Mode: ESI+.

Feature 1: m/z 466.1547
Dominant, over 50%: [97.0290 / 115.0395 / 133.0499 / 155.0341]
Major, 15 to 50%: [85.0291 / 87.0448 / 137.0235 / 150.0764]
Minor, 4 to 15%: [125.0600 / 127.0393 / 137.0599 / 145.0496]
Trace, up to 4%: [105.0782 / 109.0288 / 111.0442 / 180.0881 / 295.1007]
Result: The ion is C18H28NO13+. RT 1.5 min.
Annotated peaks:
  m/z 85.0291 C4H5O2+
  m/z 87.0448 C4H7O2+
  m/z 97.0290 C5H5O2+
  m/z 115.0395 C5H7O3+
  m/z 125.0600 C7H9O2+
  m/z 127.0393 C6H7O3+
  m/z 133.0499 C5H9O4+
  m/z 137.0235 C7H5O3+
  m/z 137.0599 C8H9O2+
  m/z 145.0496 C6H9O4+
  m/z 150.0764 C5H12NO4+
  m/z 155.0341 C7H7O4+

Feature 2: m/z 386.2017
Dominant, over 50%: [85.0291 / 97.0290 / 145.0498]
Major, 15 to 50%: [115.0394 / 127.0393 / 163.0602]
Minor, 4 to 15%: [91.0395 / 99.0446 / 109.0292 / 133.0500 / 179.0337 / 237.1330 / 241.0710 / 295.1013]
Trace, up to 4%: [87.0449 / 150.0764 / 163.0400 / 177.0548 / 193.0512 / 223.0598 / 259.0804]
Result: C15H32NO10+; most likely C15H28O10 as [M+NH4]+. No structure assigned. RT 1.8 min.
Possible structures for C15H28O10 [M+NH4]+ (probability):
  CCCCOC1OC(COC2OCC(O)C(O)C2O)C(O)C(O)C1O (in silico), p=0.07
  CCC(C)OC1OC(COC2OCC(O)C(O)C2O)C(O)C(O)C1O (in silico), p=0.05
  CC(C)COC1OC(COC2OCC(O)C(O)C2O)C(O)C(O)C1O (in silico), p=0.04
  something else, p=0.84
Annotated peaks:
  m/z 85.0291 C4H5O2+
  m/z 91.0395 C3H7O3+
  m/z 97.0290 C5H5O2+
  m/z 99.0446 C5H7O2+
  m/z 109.0292 C6H5O2+
  m/z 115.0394 C5H7O3+
  m/z 127.0393 C6H7O3+
  m/z 133.0500 C5H9O4+
  m/z 145.0498 C6H9O4+
  m/z 163.0602 C6H11O5+
  m/z 179.0337 C9H7O4+
  m/z 237.1330 C10H21O6+

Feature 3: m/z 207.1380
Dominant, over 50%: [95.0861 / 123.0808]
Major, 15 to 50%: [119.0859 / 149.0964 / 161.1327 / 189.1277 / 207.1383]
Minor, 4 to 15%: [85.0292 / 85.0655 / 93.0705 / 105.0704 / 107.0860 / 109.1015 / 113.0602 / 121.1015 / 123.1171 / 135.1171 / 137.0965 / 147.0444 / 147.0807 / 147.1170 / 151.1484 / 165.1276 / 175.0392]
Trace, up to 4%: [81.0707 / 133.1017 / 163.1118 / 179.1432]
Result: The ion is C13H19O2+. RT 2.9 min.
Annotated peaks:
  m/z 85.0292 C4H5O2+
  m/z 85.0655 C5H9O+
  m/z 93.0705 C7H9+
  m/z 95.0861 C7H11+
  m/z 105.0704 C8H9+
  m/z 107.0860 C8H11+
  m/z 109.1015 C8H13+ (C5H6O2 lost)
  m/z 113.0602 C6H9O2+ (C7H10 lost)
  m/z 119.0859 C9H11+ (C4H8O2 lost)
  m/z 121.1015 C9H13+ (C4H6O2 lost)
  m/z 123.0808 C8H11O+ (C5H8O lost)
  m/z 123.1171 C9H15+ (C4H4O2 lost)
  m/z 135.1171 C10H15+ (C3H4O2 lost)
  m/z 137.0965 C9H13O+ (C4H6O lost)
  m/z 147.0807 C10H11O+ (C3H8O lost)
  m/z 147.1170 C11H15+ (C2H4O2 lost)
  m/z 149.0964 C10H13O+ (C3H6O lost)
  m/z 151.1484 C11H19+ (C2O2 lost)
  m/z 161.1327 C12H17+ (CH2O2 lost)
  m/z 165.1276 C11H17O+ (C2H2O lost)
  m/z 189.1277 C13H17O+ (H2O lost)
  m/z 207.1383 C13H19O2+ precursor

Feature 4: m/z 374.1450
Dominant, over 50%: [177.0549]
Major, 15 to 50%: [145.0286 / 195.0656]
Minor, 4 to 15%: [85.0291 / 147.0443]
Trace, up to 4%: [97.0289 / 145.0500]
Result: Level 3: related to the [M+NH4]+ ion of 3-[4-[(2S,3R,4S,5S,6R)-3,4,5-trihydroxy-6-(hydroxymethyl)oxan-2-yl]oxyphenyl]prop-2-enoic acid, O=C(O)C=Cc1ccc(OC2OC(CO)C(O)C(O)C2O)cc1, with +CH2O (+30.0106 Da). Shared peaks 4, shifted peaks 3. Ion C16H24NO9+, neutral C16H20O9. Treat the relationship as a lead only. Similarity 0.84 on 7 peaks. RT 3.0 min.
Annotated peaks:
  m/z 85.0291 C4H5O2+
  m/z 97.0289 C5H5O2+
  m/z 145.0500 C6H9O4+
  m/z 147.0443 C9H7O2+
  m/z 177.0549 C10H9O3+
  m/z 195.0656 C10H11O4+

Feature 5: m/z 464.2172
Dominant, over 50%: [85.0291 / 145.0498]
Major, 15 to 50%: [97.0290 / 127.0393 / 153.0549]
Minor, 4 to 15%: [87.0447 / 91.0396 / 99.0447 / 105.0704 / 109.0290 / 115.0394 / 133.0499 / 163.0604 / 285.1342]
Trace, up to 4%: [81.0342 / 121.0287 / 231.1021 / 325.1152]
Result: C20H34NO11+; most likely C20H30O11 as [M+NH4]+. No structure assigned. Likely class: Organooxygen compounds. RT 3.0 min.
Possible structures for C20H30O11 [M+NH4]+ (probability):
  OCC1OC(OCC2OC(OCCc3ccccc3)C(O)C(O)C2O)C(O)C(O)C1O, p=0.13
  Phenethyl sophoroside, OCC1OC(OC2C(OCCc3ccccc3)OC(CO)C(O)C2O)C(O)C(O)C1O, p=0.07
  something else, p=0.80
Annotated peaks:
  m/z 85.0291 C4H5O2+
  m/z 87.0447 C4H7O2+
  m/z 91.0396 C3H7O3+
  m/z 97.0290 C5H5O2+
  m/z 99.0447 C5H7O2+
  m/z 105.0704 C8H9+
  m/z 109.0290 C6H5O2+
  m/z 115.0394 C5H7O3+
  m/z 127.0393 C6H7O3+
  m/z 133.0499 C5H9O4+
  m/z 145.0498 C6H9O4+
  m/z 153.0549 C8H9O3+
  m/z 163.0604 C6H11O5+
  m/z 285.1342 C14H21O6+

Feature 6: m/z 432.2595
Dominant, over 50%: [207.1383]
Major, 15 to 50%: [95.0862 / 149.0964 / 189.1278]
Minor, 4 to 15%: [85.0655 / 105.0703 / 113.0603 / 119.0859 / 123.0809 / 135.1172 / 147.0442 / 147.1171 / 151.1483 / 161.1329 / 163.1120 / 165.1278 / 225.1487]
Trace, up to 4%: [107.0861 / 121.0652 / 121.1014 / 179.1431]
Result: C21H38NO8+; most likely C21H34O8 as [M+NH4]+. No structure assigned. RT 3.0 min.
Annotated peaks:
  m/z 85.0655 C5H9O+
  m/z 95.0862 C7H11+
  m/z 105.0703 C8H9+
  m/z 113.0603 C6H9O2+
  m/z 119.0859 C9H11+
  m/z 123.0809 C8H11O+
  m/z 135.1172 C10H15+
  m/z 147.0442 C9H7O2+
  m/z 147.1171 C11H15+
  m/z 149.0964 C10H13O+
  m/z 151.1483 C11H19+
  m/z 161.1329 C12H17+
  m/z 163.1120 C11H15O+
  m/z 165.1278 C11H17O+
  m/z 189.1278 C13H17O+
  m/z 207.1383 C13H19O2+
  m/z 225.1487 C13H21O3+

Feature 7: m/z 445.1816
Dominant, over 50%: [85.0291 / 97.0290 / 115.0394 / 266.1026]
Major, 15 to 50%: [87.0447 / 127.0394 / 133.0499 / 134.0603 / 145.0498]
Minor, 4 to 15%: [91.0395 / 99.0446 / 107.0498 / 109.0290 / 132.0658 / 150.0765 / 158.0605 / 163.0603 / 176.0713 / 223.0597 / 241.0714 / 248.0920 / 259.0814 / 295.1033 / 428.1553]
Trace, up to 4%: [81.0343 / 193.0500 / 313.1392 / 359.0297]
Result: C19H29N2O10+; most likely C19H25NO10 as [M+NH4]+. No structure assigned. RT 3.1 min.
Possible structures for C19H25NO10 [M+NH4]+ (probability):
  Vicianin, N#CC(OC1OC(COC2OCC(O)C(O)C2O)C(O)C(O)C1O)c1ccccc1, p=0.10
  something else, p=0.90
Annotated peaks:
  m/z 85.0291 C4H5O2+
  m/z 87.0447 C4H7O2+
  m/z 91.0395 C3H7O3+
  m/z 97.0290 C5H5O2+
  m/z 99.0446 C5H7O2+
  m/z 107.0498 C7H7O+
  m/z 109.0290 C6H5O2+
  m/z 115.0394 C5H7O3+
  m/z 127.0394 C6H7O3+
  m/z 132.0658 C5H10NO3+
  m/z 133.0499 C5H9O4+
  m/z 134.0603 C8H8NO+
  m/z 145.0498 C6H9O4+
  m/z 150.0765 C5H12NO4+
  m/z 158.0605 C10H8NO+
  m/z 163.0603 C6H11O5+
  m/z 176.0713 C10H10NO2+
  m/z 223.0597 C11H11O5+
  m/z 241.0714 C11H13O6+
  m/z 248.0920 C13H14NO4+
  m/z 259.0814 C11H15O7+
  m/z 266.1026 C13H16NO5+
  m/z 295.1033 C11H19O9+
  m/z 428.1553 C19H26NO10+ (NH3 lost)

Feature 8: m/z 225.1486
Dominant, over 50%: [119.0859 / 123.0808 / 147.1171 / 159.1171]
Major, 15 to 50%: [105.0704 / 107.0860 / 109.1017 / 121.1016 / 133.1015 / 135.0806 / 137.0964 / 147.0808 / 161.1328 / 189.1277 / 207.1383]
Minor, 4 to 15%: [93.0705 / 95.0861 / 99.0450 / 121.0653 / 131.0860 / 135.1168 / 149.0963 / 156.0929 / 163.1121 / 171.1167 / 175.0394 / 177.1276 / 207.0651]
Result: The ion is C13H21O3+. RT 3.2 min.
Annotated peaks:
  m/z 93.0705 C7H9+
  m/z 95.0861 C7H11+
  m/z 99.0450 C5H7O2+
  m/z 105.0704 C8H9+
  m/z 107.0860 C8H11+
  m/z 109.1017 C8H13+
  m/z 119.0859 C9H11+
  m/z 121.0653 C8H9O+
  m/z 121.1016 C9H13+
  m/z 123.0808 C8H11O+
  m/z 131.0860 C10H11+ (C3H10O3 lost)
  m/z 133.1015 C10H13+ (C3H8O3 lost)
  m/z 135.0806 C9H11O+ (C4H10O2 lost)
  m/z 135.1168 C10H15+ (C3H6O3 lost)
  m/z 137.0964 C9H13O+ (C4H8O2 lost)
  m/z 147.0808 C10H11O+ (C3H10O2 lost)
  m/z 147.1171 C11H15+ (C2H6O3 lost)
  m/z 149.0963 C10H13O+ (C3H8O2 lost)
  m/z 159.1171 C12H15+ (CH6O3 lost)
  m/z 161.1328 C12H17+ (CH2O2 + H2O lost)
  m/z 163.1121 C11H15O+ (C2H6O2 lost)
  m/z 171.1167 C13H15+ (3 H2O lost)
  m/z 177.1276 C12H17O+ (CH4O2 lost)
  m/z 189.1277 C13H17O+ (2 H2O lost)
  m/z 207.1383 C13H19O2+ (H2O lost)

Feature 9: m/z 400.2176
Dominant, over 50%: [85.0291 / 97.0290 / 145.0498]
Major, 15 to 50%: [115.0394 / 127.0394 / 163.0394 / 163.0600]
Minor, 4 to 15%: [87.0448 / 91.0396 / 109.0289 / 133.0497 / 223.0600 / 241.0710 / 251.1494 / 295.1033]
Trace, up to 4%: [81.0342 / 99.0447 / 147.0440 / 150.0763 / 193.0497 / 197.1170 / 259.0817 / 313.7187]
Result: C16H34NO10+; most likely C16H30O10 as [M+NH4]+. No structure assigned. Likely class: Fatty Acyls. RT 3.2 min.
Possible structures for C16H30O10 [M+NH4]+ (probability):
  CC(C)CCOC1OC(COC2OCC(O)C(O)C2O)C(O)C(O)C1O, p=0.13
  CCCCCOC1OC(COC2OCC(O)C(O)C2O)C(O)C(O)C1O (in silico), p=0.07
  something else, p=0.80
Annotated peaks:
  m/z 85.0291 C4H5O2+
  m/z 87.0448 C4H7O2+
  m/z 91.0396 C3H7O3+
  m/z 97.0290 C5H5O2+
  m/z 109.0289 C6H5O2+
  m/z 115.0394 C5H7O3+
  m/z 127.0394 C6H7O3+
  m/z 133.0497 C5H9O4+
  m/z 145.0498 C6H9O4+
  m/z 163.0394 C9H7O3+
  m/z 163.0600 C6H11O5+
  m/z 251.1494 C11H23O6+

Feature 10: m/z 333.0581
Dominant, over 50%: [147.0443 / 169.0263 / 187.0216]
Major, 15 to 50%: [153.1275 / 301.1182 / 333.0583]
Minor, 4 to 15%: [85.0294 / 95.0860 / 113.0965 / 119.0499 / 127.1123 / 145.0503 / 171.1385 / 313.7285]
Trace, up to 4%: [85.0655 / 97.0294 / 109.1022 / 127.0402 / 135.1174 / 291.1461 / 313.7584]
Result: C14H14NaO8+; most likely C14H14O8 as [M+Na]+. No structure assigned. Likely class: Cinnamic acids and derivatives. RT 3.3 min.
Possible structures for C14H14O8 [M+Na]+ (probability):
  Mono-trans-p-coumaroylmesotartaric acid, O=C(O)CC(O)C(OC(=O)C=Cc1ccc(O)cc1)C(=O)O, p=0.12
  something else, p=0.88
Annotated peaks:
  m/z 85.0294 C4H5O2+
  m/z 95.0860 C7H11+
  m/z 119.0499 C8H7O+
  m/z 145.0503 C6H9O4+
  m/z 147.0443 C9H7O2+
  m/z 169.0263 C9H6NaO2+
  m/z 187.0216 C5H8NaO6+
  m/z 333.0583 C14H14NaO8+ precursor

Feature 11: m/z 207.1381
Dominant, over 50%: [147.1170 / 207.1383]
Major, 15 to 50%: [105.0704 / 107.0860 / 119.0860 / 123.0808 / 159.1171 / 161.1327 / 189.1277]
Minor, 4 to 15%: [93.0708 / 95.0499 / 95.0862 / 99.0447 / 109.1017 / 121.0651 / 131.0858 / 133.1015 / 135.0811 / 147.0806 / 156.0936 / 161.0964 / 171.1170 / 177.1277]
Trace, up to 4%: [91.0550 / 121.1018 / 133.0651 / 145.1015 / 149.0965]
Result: The ion is C13H19O2+. RT 3.3 min.
Annotated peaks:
  m/z 91.0550 C7H7+
  m/z 93.0708 C7H9+
  m/z 95.0499 C6H7O+
  m/z 95.0862 C7H11+
  m/z 99.0447 C5H7O2+
  m/z 105.0704 C8H9+
  m/z 107.0860 C8H11+
  m/z 109.1017 C8H13+ (C5H6O2 lost)
  m/z 119.0860 C9H11+ (C4H8O2 lost)
  m/z 121.0651 C8H9O+ (C5H10O lost)
  m/z 121.1018 C9H13+ (C4H6O2 lost)
  m/z 123.0808 C8H11O+ (C5H8O lost)
  m/z 131.0858 C10H11+ (C3H8O2 lost)
  m/z 133.0651 C9H9O+ (C4H10O lost)
  m/z 133.1015 C10H13+ (C3H6O2 lost)
  m/z 135.0811 C9H11O+ (C4H8O lost)
  m/z 145.1015 C11H13+ (C2H6O2 lost)
  m/z 147.0806 C10H11O+ (C3H8O lost)
  m/z 147.1170 C11H15+ (C2H4O2 lost)
  m/z 149.0965 C10H13O+ (C3H6O lost)
  m/z 156.0936 C12H12+•
  m/z 159.1171 C12H15+ (CH4O2 lost)
  m/z 161.0964 C11H13O+ (C2H6O lost)
  m/z 161.1327 C12H17+ (CH2O2 lost)
  m/z 171.1170 C13H15+ (2 H2O lost)
  m/z 177.1277 C12H17O+ (CH2O lost)
  m/z 189.1277 C13H17O+ (H2O lost)
  m/z 207.1383 C13H19O2+ precursor

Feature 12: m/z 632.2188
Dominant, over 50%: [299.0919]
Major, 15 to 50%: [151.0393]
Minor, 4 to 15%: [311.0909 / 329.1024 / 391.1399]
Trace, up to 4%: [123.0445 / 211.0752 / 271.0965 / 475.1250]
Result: C27H38NO16+; most likely C27H34O16 as [M+NH4]+. No structure assigned. RT 3.3 min.
Annotated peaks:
  m/z 151.0393 C8H7O3+
  m/z 299.0919 C17H15O5+
  m/z 311.0909 C18H15O5+
  m/z 329.1024 C18H17O6+
  m/z 391.1399 C20H23O8+

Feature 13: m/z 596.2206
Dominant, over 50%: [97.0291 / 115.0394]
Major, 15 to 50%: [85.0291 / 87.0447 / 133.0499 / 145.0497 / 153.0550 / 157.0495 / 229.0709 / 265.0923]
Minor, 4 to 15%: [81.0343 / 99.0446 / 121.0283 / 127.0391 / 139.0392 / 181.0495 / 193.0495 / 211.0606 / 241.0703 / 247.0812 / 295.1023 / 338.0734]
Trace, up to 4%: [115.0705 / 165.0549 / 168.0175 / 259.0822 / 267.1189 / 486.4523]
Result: C24H38NO16+; most likely C24H34O16 as [M+NH4]+. No structure assigned. RT 3.3 min.
Annotated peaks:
  m/z 81.0343 C5H5O+
  m/z 85.0291 C4H5O2+
  m/z 87.0447 C4H7O2+
  m/z 97.0291 C5H5O2+
  m/z 99.0446 C5H7O2+
  m/z 115.0394 C5H7O3+
  m/z 121.0283 C7H5O2+
  m/z 127.0391 C6H7O3+
  m/z 133.0499 C5H9O4+
  m/z 139.0392 C7H7O3+
  m/z 145.0497 C6H9O4+
  m/z 153.0550 C8H9O3+
  m/z 157.0495 C7H9O4+
  m/z 181.0495 C9H9O4+
  m/z 193.0495 C10H9O4+
  m/z 211.0606 C10H11O5+
  m/z 229.0709 C10H13O6+
  m/z 241.0703 C11H13O6+
  m/z 247.0812 C10H15O7+
  m/z 265.0923 C10H17O8+
  m/z 295.1023 C11H19O9+
  m/z 338.0734 C11H16NO11+

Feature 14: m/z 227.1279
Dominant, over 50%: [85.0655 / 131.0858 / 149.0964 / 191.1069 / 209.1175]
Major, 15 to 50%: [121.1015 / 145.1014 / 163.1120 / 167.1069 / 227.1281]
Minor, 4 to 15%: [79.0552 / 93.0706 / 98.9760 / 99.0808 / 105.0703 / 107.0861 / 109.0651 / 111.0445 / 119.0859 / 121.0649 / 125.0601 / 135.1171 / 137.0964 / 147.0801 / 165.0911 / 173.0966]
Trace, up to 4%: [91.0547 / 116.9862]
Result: Formula C12H18O4, ion [M+H]+. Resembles 12-hydroxyjasmonic acid (C1(CC(=O)O)CCC(=O)C1CC=CCCO) but not peak for peak; possibly an isomer. (Lipids and lipid-like molecules / Fatty Acyls). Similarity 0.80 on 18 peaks. RT 3.4 min.
Annotated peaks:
  m/z 79.0552 C6H7+
  m/z 85.0655 C5H9O+
  m/z 93.0706 C7H9+
  m/z 105.0703 C8H9+
  m/z 111.0445 C6H7O2+
  m/z 119.0859 C9H11+
  m/z 125.0601 C7H9O2+
  m/z 131.0858 C10H11+ (C2H8O4 lost)
  m/z 137.0964 C9H13O+ (C3H6O3 lost)
  m/z 145.1014 C11H13+ (CH6O4 lost)
  m/z 147.0801 C10H11O+ (C2H8O3 lost)
  m/z 149.0964 C10H13O+ (C2H6O3 lost)
  m/z 163.1120 C11H15O+ (CH2O2 + H2O lost)
  m/z 165.0911 C10H13O2+ (C2H6O2 lost)
  m/z 167.1069 C10H15O2+ (C2H4O2 lost)
  m/z 173.0966 C12H13O+ (3 H2O lost)
  m/z 191.1069 C12H15O2+ (2 H2O lost)
  m/z 209.1175 C12H17O3+ (H2O lost)
  m/z 227.1281 C12H19O4+ precursor

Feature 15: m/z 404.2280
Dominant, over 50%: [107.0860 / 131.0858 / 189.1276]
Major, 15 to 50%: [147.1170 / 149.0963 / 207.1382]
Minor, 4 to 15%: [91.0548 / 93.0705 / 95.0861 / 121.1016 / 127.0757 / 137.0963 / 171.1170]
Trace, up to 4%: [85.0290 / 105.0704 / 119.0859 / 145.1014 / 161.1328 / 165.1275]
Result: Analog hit: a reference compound | CC(=O)CCC1=C(C)C(OC2OC(CO)C(O)C(O)C2O)C(O)CC1(C)C | [M+NH4]+ | delta -2.0157 | -H2. 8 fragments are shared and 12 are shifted. So [M+NH4]+ of C19H30O8. The formula is firmer than the structure. RT 3.4 min.
Annotated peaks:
  m/z 85.0290 C4H5O2+
  m/z 91.0548 C7H7+
  m/z 93.0705 C7H9+
  m/z 95.0861 C7H11+
  m/z 105.0704 C8H9+
  m/z 107.0860 C8H11+
  m/z 119.0859 C9H11+
  m/z 121.1016 C9H13+
  m/z 131.0858 C10H11+
  m/z 145.1014 C11H13+
  m/z 147.1170 C11H15+
  m/z 149.0963 C10H13O+
  m/z 161.1328 C12H17+
  m/z 171.1170 C13H15+
  m/z 189.1276 C13H17O+
  m/z 207.1382 C13H19O2+

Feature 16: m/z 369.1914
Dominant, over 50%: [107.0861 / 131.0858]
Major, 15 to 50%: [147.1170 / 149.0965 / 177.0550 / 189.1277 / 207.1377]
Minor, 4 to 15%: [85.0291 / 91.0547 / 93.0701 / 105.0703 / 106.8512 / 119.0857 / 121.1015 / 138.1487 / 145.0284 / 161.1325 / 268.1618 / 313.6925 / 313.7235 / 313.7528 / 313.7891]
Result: The ion is C19H29O7+. Likely class: Prenol lipids. RT 3.4 min.
Possible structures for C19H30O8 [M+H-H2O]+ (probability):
  Citroside A, CC(=O)C=C=C1C(C)(C)CC(O)CC1(C)OC1OC(CO)C(O)C(O)C1O, p=0.06
  CC(=O)CCC1=C(C)C(=O)C(OC2OC(CO)C(O)C(O)C2O)CC1(C)C, p=0.06
  something else, p=0.88
Annotated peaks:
  m/z 85.0291 C4H5O2+
  m/z 91.0547 C7H7+
  m/z 93.0701 C7H9+
  m/z 105.0703 C8H9+
  m/z 107.0861 C8H11+
  m/z 119.0857 C9H11+
  m/z 121.1015 C9H13+
  m/z 131.0858 C10H11+
  m/z 145.0284 C9H5O2+
  m/z 147.1170 C11H15+
  m/z 149.0965 C10H13O+
  m/z 161.1325 C12H17+
  m/z 177.0550 C10H9O3+
  m/z 189.1277 C13H17O+
  m/z 207.1377 C13H19O2+

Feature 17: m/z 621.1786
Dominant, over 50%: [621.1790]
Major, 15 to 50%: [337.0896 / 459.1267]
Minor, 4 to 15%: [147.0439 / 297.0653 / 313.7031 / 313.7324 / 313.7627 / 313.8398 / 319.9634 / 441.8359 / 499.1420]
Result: C27H34NaO15+; most likely C27H34O15 as [M+Na]+. No structure assigned. RT 3.4 min.
Annotated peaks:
  m/z 147.0439 C9H7O2+
  m/z 319.9634 C7H5NaO13+•
  m/z 459.1267 C21H24NaO10+
  m/z 499.1420 C20H28NaO13+
  m/z 621.1790 C27H34NaO15+ precursor

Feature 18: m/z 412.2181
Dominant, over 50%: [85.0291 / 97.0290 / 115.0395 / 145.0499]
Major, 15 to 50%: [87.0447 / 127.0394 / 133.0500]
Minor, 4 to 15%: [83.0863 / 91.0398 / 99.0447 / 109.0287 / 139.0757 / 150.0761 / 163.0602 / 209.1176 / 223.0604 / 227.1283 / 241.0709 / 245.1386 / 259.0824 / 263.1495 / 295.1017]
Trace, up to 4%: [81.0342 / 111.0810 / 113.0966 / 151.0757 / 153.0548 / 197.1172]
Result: [M+NH4]+ of C17H30O10. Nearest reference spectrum 3-Hexenylvicianoside, CCC=CCCOC1OC(COC2OCC(O)C(O)C2O)C(O)C(O)C1O; the fit is partial, so an isomer is as likely. Compound class: Fatty Acyls. RT 3.6 min.
Annotated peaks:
  m/z 83.0863 C6H11+
  m/z 85.0291 C4H5O2+
  m/z 91.0398 C3H7O3+
  m/z 97.0290 C5H5O2+
  m/z 99.0447 C5H7O2+
  m/z 109.0287 C6H5O2+
  m/z 111.0810 C7H11O+
  m/z 115.0395 C5H7O3+
  m/z 127.0394 C6H7O3+
  m/z 133.0500 C5H9O4+
  m/z 139.0757 C8H11O2+
  m/z 145.0499 C6H9O4+
  m/z 150.0761 C5H12NO4+
  m/z 151.0757 C9H11O2+
  m/z 163.0602 C6H11O5+
  m/z 197.1172 C11H17O3+
  m/z 209.1176 C12H17O3+
  m/z 223.0604 C11H11O5+
  m/z 245.1386 C12H21O5+
  m/z 263.1495 C12H23O6+
  m/z 295.1017 C11H19O9+

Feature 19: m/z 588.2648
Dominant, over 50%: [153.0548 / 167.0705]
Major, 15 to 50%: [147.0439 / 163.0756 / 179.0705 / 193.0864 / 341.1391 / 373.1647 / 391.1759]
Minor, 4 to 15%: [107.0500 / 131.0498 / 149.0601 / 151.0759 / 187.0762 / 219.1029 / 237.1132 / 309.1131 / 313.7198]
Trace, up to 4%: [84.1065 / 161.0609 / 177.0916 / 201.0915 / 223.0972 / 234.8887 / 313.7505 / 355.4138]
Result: C27H42NO13+; most likely C27H38O13 as [M+NH4]+. No structure assigned. Likely class: Lignan glycosides. RT 3.6 min.
Annotated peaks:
  m/z 107.0500 C7H7O+
  m/z 131.0498 C9H7O+
  m/z 147.0439 C9H7O2+
  m/z 149.0601 C9H9O2+
  m/z 151.0759 C9H11O2+
  m/z 153.0548 C8H9O3+
  m/z 163.0756 C10H11O2+
  m/z 167.0705 C9H11O3+
  m/z 179.0705 C10H11O3+
  m/z 187.0762 C12H11O2+
  m/z 193.0864 C11H13O3+
  m/z 219.1029 C13H15O3+
  m/z 237.1132 C13H17O4+
  m/z 309.1131 C19H17O4+
  m/z 391.1759 C21H27O7+

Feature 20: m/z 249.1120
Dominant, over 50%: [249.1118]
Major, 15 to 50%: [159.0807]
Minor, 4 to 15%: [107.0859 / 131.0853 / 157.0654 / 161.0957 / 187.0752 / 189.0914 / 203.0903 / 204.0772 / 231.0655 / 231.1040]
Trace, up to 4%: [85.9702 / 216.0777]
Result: The ion is C14H17O4+. Possibly formed in the source. RT 3.6 min.
Annotated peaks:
  m/z 107.0859 C8H11+
  m/z 131.0853 C10H11+
  m/z 157.0654 C11H9O+ (C3H8O3 lost)
  m/z 159.0807 C11H11O+ (C3H6O3 lost)
  m/z 187.0752 C12H11O2+ (C2H6O2 lost)
  m/z 189.0914 C12H13O2+ (C2H4O2 lost)
  m/z 216.0777 C13H12O3+•
  m/z 231.1040 C14H15O3+ (H2O lost)
  m/z 249.1118 C14H17O4+ precursor

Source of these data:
Organism or sample type: Psychotria insularum
Mass spectrometer: Q Exactive
Preparation in this study: Samples incubated with metal mix (500 uM or 1 mM iron) and analysed by LC-MS/MS on a Q Exactive.
Treatment: metal mix with iron, 1 mM
Dose: 1 mM
Material: leaf extract
Study: 10142020 Fe binding compounds
Repository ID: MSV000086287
